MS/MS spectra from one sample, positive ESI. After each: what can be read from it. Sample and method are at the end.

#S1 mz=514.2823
VERY STRONG (above 50% of base peak) at m/z 208.0631 [C7H14NO4S+], 335.2329.
STRONG (20-50%) at m/z 126.0256, 209.1348 [C13H21S+], 211.1511 [C13H23S+], 227.1460 [C13H23OS+], 253.1621, 317.2285, 336.2378, 460.2500 [C26H38NO4S+].
Annotation: The ion is C26H44NO7S+. Retention time: 4.0 min.

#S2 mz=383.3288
VERY STRONG (above 50% of base peak) at m/z 365.3191 [C27H41+].
STRONG (20-50%) at m/z 159.1198, 199.1502, 213.1655 [C16H21+], 215.1815, 227.1802 [C17H23+], 253.1931 [C19H25+], 255.2108 [C19H27+], 281.2249 [C21H29+], 366.3261.
Annotation: The ion is C27H43O+. Retention time: 5.4 min.

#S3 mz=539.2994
VERY STRONG (above 50% of base peak) at m/z 441.3321 [C27H46NaO3+], 459.3441 [C27H48NaO4+].
STRONG (20-50%) at m/z 442.3353.
MEDIUM (5-20%) at m/z 443.3473 [C27H48NaO3+], 460.3461.
WEAK (below 5%) at m/z 161.1407, 461.3482, 477.3501, 506.3155, 539.2919.
Annotation: Ion C27H48NaO7S+, likely [M+Na]+ of C27H48O7S; structure open. Likely class: Steroids and steroid derivatives. Retention time: 5.4 min.

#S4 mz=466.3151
VERY STRONG (above 50% of base peak) at m/z 227.1444 [C16H19O+], 319.2399 [C24H31+], 337.2534 [C24H33O+], 412.2838 [C26H38NO3+].
STRONG (20-50%) at m/z 158.0830, 199.1493 [C15H19+], 209.1339 [C16H17+], 213.1644 [C16H21+], 227.1759, 338.2555.
Annotation: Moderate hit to glycocholic acid, CC(CCC(=O)NCC(=O)O)C1CCC2C3C(O)CC4CC(O)CCC4(C)C3CC(O)C12C; C26H43NO6 as [M+H]+. The formula is firmer than the structure. Retention time: 4.6 min.

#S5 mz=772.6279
VERY STRONG (above 50% of base peak) at m/z 264.2686 [C18H34N+].
MEDIUM (5-20%) at m/z 226.9426, 252.2680 [C17H34N+], 264.1961 [C16H26NO2+], 265.2722, 282.2800 [C18H36NO+], 563.5521 [C41H71+], 574.5039 [C33H68NO6+], 574.5629, 576.5668 [C38H74NO2+].
Annotation: Ion C44H86NO9+, likely [M+H]+ of C44H85NO9; structure open. Retention time: 9.4 min.

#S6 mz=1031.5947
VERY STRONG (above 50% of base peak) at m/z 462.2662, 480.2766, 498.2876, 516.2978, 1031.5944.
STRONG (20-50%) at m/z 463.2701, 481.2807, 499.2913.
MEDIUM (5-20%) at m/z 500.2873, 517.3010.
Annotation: The ion is C52H91N2O14S2+. Likely class: Steroids and steroid derivatives. Retention time: 4.2 min.

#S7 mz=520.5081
VERY STRONG (above 50% of base peak) at m/z 264.2690 [C18H34N+].
STRONG (20-50%) at m/z 265.2720, 282.2796 [C18H36NO+].
MEDIUM (5-20%) at m/z 184.9042, 216.9147, 226.9397, 250.2559, 252.2575, 264.2068, 283.2793.
Annotation: ceramide; Cer 18:1;O2/16:0; C34H67NO3; [M+H-H2O]+. Retention time: 9.4 min.

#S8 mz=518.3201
VERY STRONG (above 50% of base peak) at m/z 459.2480 [C21H41NaO7P+].
STRONG (20-50%) at m/z 104.1098, 146.9817 [C2H5NaO4P+], 313.2740 [C19H37O3+], 460.2534.
MEDIUM (5-20%) at m/z 184.0742, 314.2720, 415.2241, 461.2427, 518.3276.
Annotation: Lipid LPC 16:0 (C24H50NO7P, [M+Na]+); chains and positions are not fixed. Retention time: 5.9 min.

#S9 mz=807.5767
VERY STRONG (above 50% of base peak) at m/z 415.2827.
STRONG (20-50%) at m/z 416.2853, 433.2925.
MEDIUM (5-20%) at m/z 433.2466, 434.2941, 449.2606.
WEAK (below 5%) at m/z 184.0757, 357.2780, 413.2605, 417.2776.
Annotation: The ion is C48H80NaO8+. Retention time: 5.6 min.

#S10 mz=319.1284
VERY STRONG (above 50% of base peak) at m/z 241.0981 [C14H13N2O2+].
STRONG (20-50%) at m/z 213.1037 [C13H13N2O+], 226.0749, 240.0889, 255.1122 [C15H15N2O2+], 256.0964 [C15H14NO3+], 283.1069 [C16H15N2O3+].
MEDIUM (5-20%) at m/z 212.0970, 229.0979 [C13H13N2O2+], 242.1010.
Annotation: Ion C16H19N2O5+, likely [M+H]+ of C16H18N2O5; structure open. Retention time: 3.3 min.
Candidates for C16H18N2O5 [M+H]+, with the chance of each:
  C=CC1=C(C)C(O)(C=C2NC(=O)C(CCC(=O)O)=C2C)NC1=O: 0.10
  C=CC1=C(C)C(=O)NC1(O)C=C1NC(=O)C(CCC(=O)O)=C1C: 0.08
  C=CC1=C(C)C(=O)NC1=CC1(O)NC(=O)C(CCC(=O)O)=C1C: 0.05
  not listed: 0.77

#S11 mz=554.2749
VERY STRONG (above 50% of base peak) at m/z 148.0068 [C4H6NO3S+], 429.2595 [C24H38NaO5+].
STRONG (20-50%) at m/z 411.2491, 447.2760.
MEDIUM (5-20%) at m/z 335.2397, 393.2384, 430.2670, 482.2330, 500.2392, 552.2409.
Annotation: The ion is C26H45NNaO8S+. Likely class: Steroids and steroid derivatives. Retention time: 4.0 min.

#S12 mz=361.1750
VERY STRONG (above 50% of base peak) at m/z 241.0974 [C14H13N2O2+].
STRONG (20-50%) at m/z 226.0740, 255.1138 [C15H15N2O2+], 283.1077 [C16H15N2O3+].
MEDIUM (5-20%) at m/z 213.1045, 227.0780, 227.1202, 229.0988, 240.0905, 242.1008.
Annotation: Ion C19H25N2O5+, likely [M+H]+ of C19H24N2O5; structure open. Retention time: 4.2 min.

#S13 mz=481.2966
VERY STRONG (above 50% of base peak) at m/z 365.3177.
STRONG (20-50%) at m/z 147.1213 [C8H19S+], 173.1326 [C13H17+], 213.1659 [C13H25S+], 215.1806, 253.1942 [C19H25+], 255.2114, 366.3221, 383.3253, 463.2871 [C27H43O4S+].
Annotation: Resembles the [M+H-2H2O]+ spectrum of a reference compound (CC(CCCC(C)(O)COS(=O)(=O)O)C1CCC2C3C(O)CC4CC(O)CCC4(C)C3CC(O)C12C, m/z 497.2931); the precursor differs by -O. 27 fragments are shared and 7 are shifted. Ion formula C27H45O5S+. Treat the relationship as a lead only. Retention time: 5.4 min.

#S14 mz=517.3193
VERY STRONG (above 50% of base peak) at m/z 365.3205 [C24H45S+], 463.2864 [C27H43O4S+].
STRONG (20-50%) at m/z 213.1659 [C13H25S+], 383.3324 [C24H47OS+], 464.2897.
MEDIUM (5-20%) at m/z 159.1178 [C12H15+], 215.1804, 227.1816 [C14H27S+], 255.2103 [C19H27+], 465.2898.
Annotation: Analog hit: 5beta-Cholestane-3alpha,7alpha,12alpha,26-tetrol | CC(CO)CCCC(C)C1CCC2C3C(O)CC4CC(O)CCC4(C)C3CC(O)C12C | [M+H]+ | delta +79.9568 | +O3S. (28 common, 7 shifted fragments) Likely C27H48O7S, observed as [M+H]+. The scaffold is a hypothesis. Retention time: 5.4 min.

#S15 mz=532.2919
VERY STRONG (above 50% of base peak) at m/z 335.2357 [C24H31O+].
STRONG (20-50%) at m/z 126.0262, 208.0656, 211.1485 [C16H19+], 227.1415 [C16H19O+], 235.1480 [C18H19+], 253.1613 [C15H25OS+], 317.2278, 353.2433, 460.2525 [C26H38NO4S+].
Annotation: Ion C26H46NO8S+, likely [M+H]+ of C26H45NO8S; structure open. Retention time: 3.6 min.
Candidates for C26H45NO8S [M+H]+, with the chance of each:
  CC(CCC(=O)NCCS(=O)(=O)O)C1CCC2(O)C3C(O)CC4CC(O)CC(O)C4(C)C3CCC12C: 0.04
  CC(CCC(=O)NCCS(=O)(=O)O)C1CCC2C3C(O)C(O)C4CC(O)CCC4(C)C3CC(O)C12C (in silico): 0.03
  CC(CCC(=O)NCCS(=O)(=O)O)C1CCC2C3C(O)CC4CC(O)CC(O)C4(C)C3CC(O)C12C (in silico): 0.03
  not listed: 0.90

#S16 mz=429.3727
VERY STRONG (above 50% of base peak) at m/z 165.0915 [C10H13O2+].
STRONG (20-50%) at m/z 191.1087, 205.1208 [C13H17O2+].
MEDIUM (5-20%) at m/z 109.1050, 149.0972 [C10H13O+], 163.1138, 166.0987, 177.0896 [C11H13O2+], 201.1276 [C14H17O+], 219.1382 [C14H19O2+].
Annotation: The ion is C29H49O2+. Likely class: Prenol lipids. Retention time: 8.8 min.
Candidates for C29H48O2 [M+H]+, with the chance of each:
  Cc1c(C)c2c(c(C)c1O)CCC(C)(C=CCC(C)CCCC(C)CCCC(C)C)O2: 0.26
  not listed: 0.74

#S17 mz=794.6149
VERY STRONG (above 50% of base peak) at m/z 794.6101 [C44H85NNaO9+ precursor].
MEDIUM (5-20%) at m/z 264.2675.
WEAK (below 5%) at m/z 226.9574, 252.2718, 560.4680 [C33H63NNaO4+], 560.5026, 569.3686 [C29H54NaO9+], 588.5460 [C42H70N+], 600.5736, 618.5751 [C38H77NNaO3+].
Annotation: Lipid HexCer 38:1;O3 (C44H85NO9, [M+Na]+); chains and positions are not fixed. This ion alone may not settle the call. Retention time: 9.4 min.

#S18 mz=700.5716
VERY STRONG (above 50% of base peak) at m/z 264.2679 [C18H34N+].
MEDIUM (5-20%) at m/z 252.2685 [C17H34N+], 265.2734, 282.2801 [C18H36NO+], 520.5073 [C34H66NO2+].
WEAK (below 5%) at m/z 256.2662, 266.2762, 283.2842, 502.4972, 521.5117.
Annotation: Level 3: HexCer 18:1;O2/16:0 | C40H77NO8 | [M+H]+. Retention time: 8.6 min.

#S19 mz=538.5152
VERY STRONG (above 50% of base peak) at m/z 264.2681 [C18H34N+].
MEDIUM (5-20%) at m/z 252.2676 [C17H34N+], 265.2699, 282.2783 [C18H36NO+].
WEAK (below 5%) at m/z 253.2698, 256.2650, 257.2632, 283.2871, 520.5074.
Annotation: [M+H]+ of Cer 18:1;O2/16:0, C34H67NO3 (rule-based lipid annotation). Retention time: 9.3 min.

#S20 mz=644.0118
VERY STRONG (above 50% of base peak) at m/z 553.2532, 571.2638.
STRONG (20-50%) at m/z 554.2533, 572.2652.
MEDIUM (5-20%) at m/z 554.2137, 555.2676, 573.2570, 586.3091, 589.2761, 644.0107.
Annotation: Not annotated. Retention time: 5.3 min.

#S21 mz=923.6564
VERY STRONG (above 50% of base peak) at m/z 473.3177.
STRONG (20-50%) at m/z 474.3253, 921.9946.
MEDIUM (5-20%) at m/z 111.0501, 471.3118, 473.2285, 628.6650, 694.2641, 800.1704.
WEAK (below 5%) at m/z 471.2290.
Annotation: The ion is C54H92NaO10+. Likely class: Steroids and steroid derivatives. Retention time: 5.2 min.
Candidates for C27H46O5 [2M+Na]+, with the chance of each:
  trihydroxycholestanoic acid, CC(CCCC(C)C1CCC2C3C(O)CC4CC(O)CCC4(C)C3CC(O)C12C)C(=O)O: 0.07
  1beta,3alpha,7alpha-trihydroxy-5beta-cholestan-26-oic acid, CC(CCCC(C)C1CCC2C3C(O)CC4CC(O)CC(O)C4(C)C3CCC12C)C(=O)O: 0.04
  CCC1C(O)C2C(CC(O)C3(C)C(C(C)CC(C)C(=O)O)CCC23)C2(C)CCC(O)CC12: 0.04
  CCCOC(=O)CCC(C)C1CCC2C3C(O)CC4CC(O)CCC4(C)C3CC(O)C12C: 0.03
  not listed: 0.82

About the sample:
Source given for the study: animalia
Mass spectrometer: maXis
Preparation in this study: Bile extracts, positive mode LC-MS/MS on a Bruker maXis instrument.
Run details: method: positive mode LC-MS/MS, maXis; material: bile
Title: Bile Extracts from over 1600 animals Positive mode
